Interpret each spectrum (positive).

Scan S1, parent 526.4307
89.0599	100
133.0861	75
526.4336	39 = C27H60NO8+ (precursor)
85.1014	30 = C6H13+
509.4045	28 = C27H57O8+
327.2010	23 = C14H31O8+
177.1120	22
508.4156	12
142.1593	11
83.0859	8 = C6H11+
341.3058	7
315.2891	7
447.3496	6
109.1013	4
369.2988	4
93.0698	3
95.0856	3
111.1170	3
Assignment: Likely formula C27H56O8 ([M+NH4]+, ion C27H60NO8+). Likely class: Organooxygen compounds. RT 647 s.
Possible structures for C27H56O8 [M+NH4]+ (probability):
- 0.19 CCCCCCCCCCCCCOCCOCCOCCOCCOCCOCCOCCO
- 0.10 CCCCCCCCCCCC(C)OCCOCCOCCOCCOCCOCCOCCO (in silico)
- 0.71 none of these

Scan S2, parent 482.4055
89.0599	100
145.1013	80 = C11H13+
133.0861	79
465.3792	45 = C25H53O7+
283.1750	38 = C12H27O7+
85.1015	36 = C6H13+
177.1123	26
364.3593	14 = C24H46NO+
100.1122	9
83.0856	5 = C6H11+
97.1017	4 = C7H13+
195.1233	4 = C8H19O5+
111.1168	4
239.1490	4
117.0701	4
221.1381	3
99.1171	3
Assignment: Likely formula C25H52O7 ([M+NH4]+, ion C25H56NO7+). Likely class: Organooxygen compounds. RT 647 s.
Possible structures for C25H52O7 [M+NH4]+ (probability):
- 0.30 CCCCCCCCCCCCCOCCOCCOCCOCCOCCOCCO
- 0.09 CC(C)CCCCCCCCCCOCCOCCOCCOCCOCCOCCO
- 0.61 none of these

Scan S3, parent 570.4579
89.0599	100 = C4H9O2+
133.0861	74 = C6H13O3+
85.1014	29 = C6H13+
177.1124	26 = C8H17O4+
553.4320	21 = C29H61O9+
132.0809	11
371.2279	10 = C16H35O9+
117.0908	6 = C6H13O2+
87.0442	6 = C4H7O2+
447.3483	5
90.0551	5
271.2635	5 = C17H35O2+
283.1740	5 = C12H27O7+
111.1169	5 = C8H15+
327.2014	4
113.1325	4
Assignment: The ion is C29H64NO9+. Likely class: Organooxygen compounds. RT 648 s.

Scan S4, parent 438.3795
89.0599	100
133.0860	78
421.3527	59 = C23H49O6+
239.1493	52 = C10H23O6+
85.1015	44 = C6H13+
177.1129	14
99.1170	4 = C7H15+
149.0240	4
111.1170	4
393.3211	4
83.0859	3
Assignment: Likely formula C23H48O6 ([M+NH4]+, ion C23H52NO6+). RT 648 s.
Possible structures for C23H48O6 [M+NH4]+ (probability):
- 0.30 2-[2-[2-[2-(2-tridecoxyethoxy)ethoxy]ethoxy]ethoxy]ethanol, CCCCCCCCCCCCCOCCOCCOCCOCCOCCO
- 0.70 none of these

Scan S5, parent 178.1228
178.1227	100 = C11H16NO+ (precursor)
119.0493	40 = C8H7O+
91.0544	12 = C7H7+
88.0216	2
Assignment: The ion is C11H16NO+. RT 649 s.
Possible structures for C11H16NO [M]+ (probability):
- 0.15 trimethyl(phenacyl)azanium, C[N+](C)(C)CC(=O)c1ccccc1
- 0.05 (2-formylphenyl)methyl-trimethylazanium, C[N+](C)(C)Cc1ccccc1C=O
- 0.80 none of these

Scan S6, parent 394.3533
195.1230	100 = C8H19O5+
89.0599	99
377.3268	93 = C21H45O5+
133.0861	59
85.1014	54 = C6H13+
394.3497	34 = C21H48NO5+ (precursor)
177.1127	20
151.0968	11 = C6H15O4+
85.0651	9 = C5H9O+
107.0705	8 = C4H11O3+
113.0961	7 = C7H13O+
87.0443	5 = C4H7O2+
163.0964	5 = C7H15O4+
103.0391	5 = C4H7O3+
Assignment: Likely formula C21H44O5 ([M+NH4]+, ion C21H48NO5+). Likely class: Organooxygen compounds. RT 650 s.
Possible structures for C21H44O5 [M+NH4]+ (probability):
- 0.39 2-[2-[2-(2-tridecoxyethoxy)ethoxy]ethoxy]ethanol, CCCCCCCCCCCCCOCCOCCOCCOCCO
- 0.11 2-[2-[2-[2-(11-methyldodecoxy)ethoxy]ethoxy]ethoxy]ethanol, CC(C)CCCCCCCCCCOCCOCCOCCOCCO
- 0.03 CCCCCCCCCC(C)CCOCCOCCOCCOCCO (in silico)
- 0.47 none of these

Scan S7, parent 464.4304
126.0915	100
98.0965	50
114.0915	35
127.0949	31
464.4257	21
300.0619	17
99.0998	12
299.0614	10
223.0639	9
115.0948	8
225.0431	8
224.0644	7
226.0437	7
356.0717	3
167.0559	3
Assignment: No confident match or formula. RT 653 s.

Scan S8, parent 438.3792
89.0599	100
133.0861	73
239.1492	50 = C10H23O6+
421.3529	46 = C23H49O6+
85.1014	27 = C6H13+
177.1124	14
151.0966	6 = C6H15O4+
195.1230	4 = C8H19O5+
99.1170	4 = C7H15+
271.2633	3
111.1167	3
113.1325	3
Assignment: Likely formula C23H48O6 ([M+NH4]+, ion C23H52NO6+). RT 653 s.
Possible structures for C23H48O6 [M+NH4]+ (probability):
- 0.30 2-[2-[2-[2-(2-tridecoxyethoxy)ethoxy]ethoxy]ethoxy]ethanol, CCCCCCCCCCCCCOCCOCCOCCOCCOCCO
- 0.70 none of these

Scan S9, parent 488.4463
151.1121	100 = C10H15O+
168.1387	68 = C10H18NO+
338.3419	66 = C22H44NO+
93.0701	59 = C7H9+
107.0858	46 = C8H11+
133.1014	42 = C10H13+
109.1014	32 = C8H13+
150.1279	17 = C10H16N+
95.0858	16 = C7H11+
321.3160	16 = C22H41O+
81.0701	15 = C6H9+
83.0860	14 = C6H11+
303.3039	14 = C22H39+
97.1014	12 = C7H13+
135.1170	11 = C10H15+
110.0966	11 = C7H12N+
121.1013	9 = C9H13+
119.0857	9 = C9H11+
123.1168	9 = C9H15+
98.0966	8 = C6H12N+
105.0701	8 = C8H9+
149.1327	8 = C11H17+
125.0963	5 = C8H13O+
111.1172	5 = C8H15+
163.1488	4
114.0915	4
95.0493	4
91.0545	4
111.0807	4
Assignment: The ion is C32H58NO2+. RT 654 s.

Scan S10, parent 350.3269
151.0967	100 = C6H15O4+
89.0599	70
85.1013	20 = C6H13+
133.0860	15
333.2996	9 = C19H41O4+
179.0917	5
107.0703	5 = C4H11O3+
Assignment: Likely formula C19H40O4 ([M+NH4]+, ion C19H44NO4+). RT 657 s.
Possible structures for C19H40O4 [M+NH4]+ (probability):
- 0.50 2-[2-(2-tridecoxyethoxy)ethoxy]ethanol, CCCCCCCCCCCCCOCCOCCOCCO
- 0.09 2-[2-(2-tridecan-2-yloxyethoxy)ethoxy]ethanol, CCCCCCCCCCCC(C)OCCOCCOCCO
- 0.41 none of these

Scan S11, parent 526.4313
89.0599	100
133.0861	77
327.2014	34 = C14H31O8+
177.1124	21
85.1013	17 = C6H13+
509.4067	13 = C27H57O8+
341.3053	8
526.4335	6 = C27H60NO8+ (precursor)
239.1492	5 = C10H23O6+
221.1391	4
81.0701	4
283.1751	4
183.2112	3
447.3464	3
87.0441	3
Assignment: Likely formula C27H56O8 ([M+NH4]+, ion C27H60NO8+). RT 659 s.
Possible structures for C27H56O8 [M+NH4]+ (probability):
- 0.19 CCCCCCCCCCCCCOCCOCCOCCOCCOCCOCCOCCO
- 0.10 CCCCCCCCCCCC(C)OCCOCCOCCOCCOCCOCCOCCO (in silico)
- 0.71 none of these

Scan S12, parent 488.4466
151.1120	100 = C10H15O+
93.0700	95 = C7H9+
133.1014	56 = C10H13+
168.1386	56 = C10H18NO+
107.0857	49 = C8H11+
338.3428	40 = C22H44NO+
109.1016	28 = C8H13+
150.1279	23 = C10H16N+
81.0702	22 = C6H9+
123.1169	16 = C9H15+
95.0857	16 = C7H11+
321.3156	9 = C22H41O+
121.1012	8 = C9H13+
110.0963	8 = C7H12N+
83.0859	8 = C6H11+
111.1173	8 = C8H15+
97.1013	7 = C7H13+
91.0542	7 = C7H7+
125.0961	6 = C8H13O+
105.0702	6 = C8H9+
108.0812	5 = C7H10N+
151.0756	5 = C9H11O2+
168.1021	5 = C9H14NO2+
256.1682	5
85.1012	4 = C6H13+
149.1320	4 = C11H17+
125.9527	4
109.0643	4 = C7H9O+
97.0637	4
79.8949	3
Assignment: The ion is C32H58NO2+. RT 660 s.

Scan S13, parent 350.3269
151.0967	100 = C6H15O4+
89.0599	79
133.0862	18
85.1014	11 = C6H13+
333.3005	9 = C19H41O4+
107.0705	5 = C4H11O3+
Assignment: Likely formula C19H40O4 ([M+NH4]+, ion C19H44NO4+). RT 663 s.
Possible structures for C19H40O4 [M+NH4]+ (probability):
- 0.50 2-[2-(2-tridecoxyethoxy)ethoxy]ethanol, CCCCCCCCCCCCCOCCOCCOCCO
- 0.09 2-[2-(2-tridecan-2-yloxyethoxy)ethoxy]ethanol, CCCCCCCCCCCC(C)OCCOCCOCCO
- 0.41 none of these

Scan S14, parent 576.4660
105.0006	100 = C3H5O2S+
345.2095	14
85.1014	13 = C6H13+
97.1013	11 = C7H13+
531.4081	11 = C30H59O5S+
111.1170	9 = C8H15+
123.0112	7 = C3H7O3S+
273.1886	6 = C15H29O2S+
291.1987	6 = C15H31O3S+
83.0858	4 = C6H11+
77.0059	4 = C2H5OS+
Assignment: Likely formula C32H62O5S ([M+NH4]+, ion C32H66NO5S+). Likely class: Carboxylic acids and derivatives. RT 665 s.

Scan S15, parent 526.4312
89.0599	100
133.0860	61
177.1123	18
327.2017	16 = C14H31O8+
85.1014	16 = C6H13+
509.4052	15 = C27H57O8+
97.1013	5 = C7H13+
271.2627	5 = C17H35O2+
526.4288	5 = C27H60NO8+ (precursor)
315.2899	4
83.0857	4
117.0911	4
221.1390	4
76.0396	3
447.3468	3
Assignment: Likely formula C27H56O8 ([M+NH4]+, ion C27H60NO8+). RT 665 s.
Possible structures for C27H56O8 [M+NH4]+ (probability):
- 0.19 CCCCCCCCCCCCCOCCOCCOCCOCCOCCOCCOCCO
- 0.10 CCCCCCCCCCCC(C)OCCOCCOCCOCCOCCOCCOCCO (in silico)
- 0.71 none of these

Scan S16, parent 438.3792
89.0599	100
133.0861	66
239.1491	52 = C10H23O6+
421.3527	19 = C23H49O6+
85.1014	14 = C6H13+
177.1123	12
151.0966	6 = C6H15O4+
195.1230	4
Assignment: Likely formula C23H48O6 ([M+NH4]+, ion C23H52NO6+). RT 666 s.
Possible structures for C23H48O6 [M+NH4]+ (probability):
- 0.30 2-[2-[2-[2-(2-tridecoxyethoxy)ethoxy]ethoxy]ethoxy]ethanol, CCCCCCCCCCCCCOCCOCCOCCOCCOCCO
- 0.70 none of these

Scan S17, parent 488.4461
151.1120	100 = C10H15O+
107.0857	85 = C8H11+
338.3416	42 = C22H44NO+
109.1014	22 = C8H13+
321.3157	19 = C22H41O+
168.1385	17 = C10H18NO+
97.1013	15 = C7H13+
83.0858	14 = C6H11+
488.4415	14 = C32H58NO2+ (precursor)
95.0856	11 = C7H11+
93.0702	11 = C7H9+
133.1015	11 = C10H13+
81.0699	10 = C6H9+
150.1279	9 = C10H16N+
123.1169	9 = C9H15+
121.1013	8 = C9H13+
111.1170	7 = C8H15+
135.1168	7 = C10H15+
303.3040	6 = C22H39+
114.0912	5 = C6H12NO+
163.1481	5 = C12H19+
136.0765	5 = C8H10NO+
125.0966	3
149.1327	3
Assignment: The ion is C32H58NO2+. RT 667 s.

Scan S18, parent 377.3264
89.0599	100
195.1230	38 = C8H19O5+
133.0861	37
85.1013	9 = C6H13+
370.9478	6
151.0959	5 = C6H15O4+
120.0840	4
Assignment: Likely formula C21H44O5 ([M+H]+, ion C21H45O5+). RT 668 s.
Possible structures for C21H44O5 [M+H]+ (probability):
- 0.46 2-[2-[2-(2-tridecoxyethoxy)ethoxy]ethoxy]ethanol, CCCCCCCCCCCCCOCCOCCOCCOCCO
- 0.03 2-[2-[2-[2-(11-methyldodecoxy)ethoxy]ethoxy]ethoxy]ethanol, CC(C)CCCCCCCCCCOCCOCCOCCOCCO
- 0.51 none of these

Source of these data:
Mass spectrometer: Q-Exactive
Method: Q-Exactive LC-MS/MS
Run type: blank
Dataset: DOM Scripps Pier - 02162016
Tags: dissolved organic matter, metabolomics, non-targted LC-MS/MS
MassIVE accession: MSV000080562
